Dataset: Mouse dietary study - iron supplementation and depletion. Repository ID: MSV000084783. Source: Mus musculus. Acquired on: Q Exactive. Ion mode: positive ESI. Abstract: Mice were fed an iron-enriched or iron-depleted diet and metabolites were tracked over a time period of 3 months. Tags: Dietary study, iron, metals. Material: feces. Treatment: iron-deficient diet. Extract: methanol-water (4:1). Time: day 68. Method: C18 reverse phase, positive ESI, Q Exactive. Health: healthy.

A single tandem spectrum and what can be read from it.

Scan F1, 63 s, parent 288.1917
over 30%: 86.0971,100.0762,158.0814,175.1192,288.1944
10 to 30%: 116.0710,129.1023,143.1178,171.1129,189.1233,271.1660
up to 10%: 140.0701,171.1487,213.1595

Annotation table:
F1 (288.1917): Tentative composition C13H26N3O4+.
Peak formulas, by exact mass: 86.0971 C5H12N+; 100.0762 C5H10NO+ (loss of C8H16N2O3); 116.0710 C5H10NO2+ (loss of C8H16N2O2); 129.1023 C6H13N2O+ (loss of C7H13NO3); 140.0701 C7H10NO2+ (loss of C6H16N2O2); 143.1178 C7H15N2O+ (loss of C6H11NO3); 158.0814 C7H12NO3+ (loss of C6H14N2O); 171.1129 C8H15N2O2+ (loss of C5H11NO2); 171.1487 C9H19N2O+ (loss of C4H7NO3); 189.1233 C8H17N2O3+ (loss of C5H9NO); 213.1595 C11H21N2O2+ (loss of C2H5NO2); 271.1660 C13H23N2O4+ (loss of NH3); 288.1944 precursor
